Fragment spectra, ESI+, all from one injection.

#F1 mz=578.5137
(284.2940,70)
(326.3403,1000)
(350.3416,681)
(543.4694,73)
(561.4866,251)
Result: Tentative composition C36H68NO4+. Estimated probability 0.51. Elutes at 4.4 min.
Peak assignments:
- 561.4866 C36H65O4+ (NH3 lost)
- 350.3416 C23H44NO+
- 326.3403 C21H44NO+
- 284.2940 C18H38NO+

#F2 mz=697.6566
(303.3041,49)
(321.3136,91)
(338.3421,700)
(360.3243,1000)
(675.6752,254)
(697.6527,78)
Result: Composition C44H86N2NaO2+; not identified further. Estimated probability 0.94. Elutes at 4.5 min.
Peak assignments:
- 697.6527 precursor
- 338.3421 C22H44NO+
- 303.3041 C22H39+

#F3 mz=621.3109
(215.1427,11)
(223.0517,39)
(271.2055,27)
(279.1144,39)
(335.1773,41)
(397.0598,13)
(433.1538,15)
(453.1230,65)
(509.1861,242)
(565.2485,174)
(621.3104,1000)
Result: C33H51O7P2+; most likely C33H50O7P2 as [M+H]+. No structure assigned. Estimated probability 0.93. Elutes at 5.0 min.
Ranked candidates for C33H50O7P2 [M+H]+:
- CC(C)(C)c1ccc(OP2OCC3(CO2)COP(=O)(Oc2ccc(C(C)(C)C)cc2C(C)(C)C)OC3)c(C(C)(C)C)c1 (0.30)
- CC(C)(C)c1ccc(OP2(=O)OCC3(CO2)COP(=O)(c2ccc(C(C)(C)C)cc2C(C)(C)C)OC3)c(C(C)(C)C)c1 (in silico) (0.04)
- something else (0.66)
Peak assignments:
- 621.3104 precursor
- 565.2485 C29H43O7P2+ (C4H8 lost)
- 509.1861 C25H35O7P2+
- 453.1230 C21H27O7P2+
- 433.1538 C19H31O7P2+
- 397.0598 C17H19O7P2+
- 279.1144 C15H20O3P+
- 271.2055 C19H27O+
- 223.0517 C11H12O3P+
- 215.1427 C15H19O+

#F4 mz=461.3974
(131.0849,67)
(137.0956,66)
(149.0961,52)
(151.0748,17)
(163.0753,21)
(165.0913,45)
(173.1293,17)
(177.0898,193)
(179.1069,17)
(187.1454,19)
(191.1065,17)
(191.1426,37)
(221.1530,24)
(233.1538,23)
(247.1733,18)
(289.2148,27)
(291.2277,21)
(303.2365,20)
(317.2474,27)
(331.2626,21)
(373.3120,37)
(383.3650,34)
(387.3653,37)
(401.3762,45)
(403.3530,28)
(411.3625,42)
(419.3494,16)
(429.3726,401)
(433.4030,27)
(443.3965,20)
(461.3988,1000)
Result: C30H53O3+; most likely C30H52O3 as [M+H]+. No structure assigned. Estimated probability 0.92. Elutes at 5.2 min.
Ranked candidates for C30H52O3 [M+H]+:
- COC12OC(C)(CCCC(C)CCCC(C)CCCC(C)C)CCC1=C(C)C(=O)C(C)=C2C (0.23)
- COCc1c(C)c(C)c(O)c2c1OC(C)(CCCC(C)CCCC(C)CCCC(C)C)CC2 (0.11)
- COCc1c(C)c2c(c(C)c1O)CCC(C)(CCCC(C)CCCC(C)CCCC(C)C)O2 (0.06)
- COC1Cc2c(C)c(O)c(C)c(C)c2OC1(C)CCCC(C)CCCC(C)CCCC(C)C (0.06)
- COC(C)(CCCC(C)CCCC(C)CCCC(C)C)CCC1=C(C)C(=O)C(C)=C(C)C1=O (0.06)
- something else (0.48)
Peak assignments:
- 461.3988 precursor
- 433.4030 C29H53O2+ (CO lost)
- 429.3726 C29H49O2+ (CH4O lost)
- 419.3494 C27H47O3+ (C3H6 lost)
- 411.3625 C29H47O+ (CH6O2 lost)
- 401.3762 C28H49O+ (C2H4O2 lost)
- 383.3650 C28H47+ (C2H6O3 lost)
- 373.3120 C25H41O2+ (C5H12O lost)
- 331.2626 C22H35O2+
- 317.2474 C21H33O2+
- 289.2148 C19H29O2+
- 233.1538 C15H21O2+
- 221.1530 C14H21O2+
- 191.1426 C13H19O+
- 191.1065 C12H15O2+
- 179.1069 C11H15O2+
- 177.0898 C11H13O2+
- 165.0913 C10H13O2+
- 163.0753 C10H11O2+
- 151.0748 C9H11O2+
- 149.0961 C10H13O+
- 137.0956 C9H13O+
- 131.0849 C10H11+

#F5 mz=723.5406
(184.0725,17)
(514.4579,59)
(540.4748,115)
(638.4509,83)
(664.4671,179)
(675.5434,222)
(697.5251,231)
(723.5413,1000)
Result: Lipid SM 34:2;O2 (C39H77N2O6P, [M+Na]+); chains and positions are not fixed. Estimated probability 0.92. Elutes at 5.3 min.
Peak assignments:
- 723.5413 precursor
- 664.4671 C36H68NNaO6P+ (C3H9N lost)
- 638.4509 C34H66NNaO6P+ (C5H11N lost)

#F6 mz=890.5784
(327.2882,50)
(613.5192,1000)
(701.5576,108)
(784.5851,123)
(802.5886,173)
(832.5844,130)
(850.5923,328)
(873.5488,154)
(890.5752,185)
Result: phosphatidylinositol; PI 37:4; C46H81O13P; [M+NH4]+. Sum composition; the individual chains are not resolved. Elutes at 5.5 min.
Peak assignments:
- 890.5752 precursor
- 873.5488 C46H82O13P+ (NH3 lost)
- 784.5851 C44H83NO8P+
- 613.5192 C40H69O4+
- 327.2882 C20H39O3+

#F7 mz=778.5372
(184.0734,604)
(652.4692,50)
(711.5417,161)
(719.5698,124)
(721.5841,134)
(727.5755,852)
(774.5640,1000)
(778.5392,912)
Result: phosphatidylcholine; PC 36:6; C44H76NO8P; [M+H]+. Sum composition; the individual chains are not resolved. Elutes at 5.7 min.
Peak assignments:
- 778.5392 precursor
- 652.4692 C37H67NO6P+
- 184.0734 C5H15NO4P+

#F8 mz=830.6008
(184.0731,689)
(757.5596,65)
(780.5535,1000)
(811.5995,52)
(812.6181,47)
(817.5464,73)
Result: Formula only (level 4): ion C49H85NO7P+; adduct uncertain. Elutes at 5.9 min.
Peak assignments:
- 184.0731 C5H15NO4P+

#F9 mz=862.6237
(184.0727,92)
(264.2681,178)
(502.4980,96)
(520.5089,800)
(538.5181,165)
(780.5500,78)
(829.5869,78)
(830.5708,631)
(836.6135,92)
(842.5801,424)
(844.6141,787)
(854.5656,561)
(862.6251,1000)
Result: Lipid Hex2Cer 34:1;O2 (C46H87NO13, [M+H]+); chains and positions are not fixed. Estimated probability 0.93. Elutes at 5.9 min.
Peak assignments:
- 862.6251 precursor
- 844.6141 C46H86NO12+ (H2O lost)
- 836.6135 C44H86NO13+ (C2H2 lost)
- 830.5708 C45H82O13+•
- 780.5500 C40H78NO13+ (C6H10 lost)
- 538.5181 C34H68NO3+
- 520.5089 C34H66NO2+
- 502.4980 C34H64NO+
- 264.2681 C18H34N+
- 184.0727 C9H12O4+•

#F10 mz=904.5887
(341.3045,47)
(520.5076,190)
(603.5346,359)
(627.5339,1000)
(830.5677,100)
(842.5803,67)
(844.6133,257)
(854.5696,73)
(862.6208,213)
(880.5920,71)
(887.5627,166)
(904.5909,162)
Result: Composition C47H87NO13P+; not identified further. Class: Glycerophospholipids. Estimated probability 0.97. Elutes at 5.9 min.
Peak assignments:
- 904.5909 precursor
- 887.5627 C47H84O13P+ (NH3 lost)
- 854.5696 C43H85NO13P+ (C4H2 lost)
- 627.5339 C41H71O4+
- 603.5346 C39H71O4+
- 520.5076 C34H66NO2+
- 341.3045 C21H41O3+

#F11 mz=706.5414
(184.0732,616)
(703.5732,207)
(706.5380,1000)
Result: C38H77NO8P+; most likely C38H76NO8P as [M+H]+. No structure assigned. Class: Glycerophospholipids. Estimated probability 0.99. Elutes at 6.1 min.
Peak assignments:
- 706.5380 precursor
- 184.0732 C5H15NO4P+

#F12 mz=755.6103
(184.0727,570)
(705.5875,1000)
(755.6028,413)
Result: Lipid SM 38:3;O2 (C43H83N2O6P, [M+H]+); chains and positions are not fixed. Estimated probability 0.92. Elutes at 6.2 min.
Peak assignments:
- 755.6028 precursor
- 705.5875 C39H82N2O6P+ (C4H2 lost)
- 184.0727 C5H15NO4P+

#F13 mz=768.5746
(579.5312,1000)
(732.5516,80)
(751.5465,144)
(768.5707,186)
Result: phosphatidylglycerol (or its isomer BMP); PG 34:0; C40H79O10P; [M+NH4]+. Elutes at 6.3 min.
Peak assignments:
- 768.5707 precursor
- 751.5465 C40H80O10P+ (NH3 lost)
- 732.5516 C40H79NO8P+ (2 H2O lost)
- 579.5312 C37H71O4+

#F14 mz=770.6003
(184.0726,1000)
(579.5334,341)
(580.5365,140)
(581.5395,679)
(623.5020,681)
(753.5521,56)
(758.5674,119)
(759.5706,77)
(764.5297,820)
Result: Lipid: PC O-36:3 (C44H84NO7P, [M+H]+). Only the total of carbons and double bonds is known. Elutes at 6.3 min.
Peak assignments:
- 579.5334 C37H71O4+
- 184.0726 C5H15NO4P+

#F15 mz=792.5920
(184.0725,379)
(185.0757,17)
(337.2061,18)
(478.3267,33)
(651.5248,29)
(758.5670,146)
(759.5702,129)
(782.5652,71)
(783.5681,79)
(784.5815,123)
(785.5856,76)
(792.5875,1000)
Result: ether phosphatidylcholine; PC O-38:6; C46H82NO7P; [M+H]+. Elutes at 6.5 min.
Peak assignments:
- 792.5875 precursor
- 478.3267 C24H49NO6P+
- 184.0725 C5H15NO4P+

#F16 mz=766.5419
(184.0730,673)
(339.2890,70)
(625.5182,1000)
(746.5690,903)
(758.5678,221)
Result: Composition C43H77NO8P+; not identified further. Estimated probability 0.98. Elutes at 6.6 min.
Peak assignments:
- 625.5182 C41H69O4+
- 339.2890 C21H39O3+
- 184.0730 C5H15NO4P+

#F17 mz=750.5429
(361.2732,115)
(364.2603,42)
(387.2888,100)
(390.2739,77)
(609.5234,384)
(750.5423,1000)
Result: C43H77NO7P+; most likely C43H76NO7P as [M+H]+. No structure assigned. Estimated probability 0.96. Elutes at 6.7 min.
Peak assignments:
- 750.5423 precursor
- 609.5234 C41H69O3+
- 390.2739 C20H41NO4P+
- 387.2888 C25H39O3+
- 364.2603 C18H39NO4P+
- 361.2732 C23H37O3+

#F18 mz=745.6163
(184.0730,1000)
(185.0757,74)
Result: Lipid SM 37:1;O2 (C42H85N2O6P, [M+H]+); chains and positions are not fixed. Estimated probability 1.00. Elutes at 6.9 min.
Peak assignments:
- 184.0730 C5H15NO4P+

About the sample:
Study design: Human plasma lipidomics after dietary interventions: a saturated versus monounsaturated fat diet for 4 weeks, or overfeeding for 2 weeks. Runs are mostly individual plasma samples plus reference pooled samples.
Run type: pooled QC
Dataset: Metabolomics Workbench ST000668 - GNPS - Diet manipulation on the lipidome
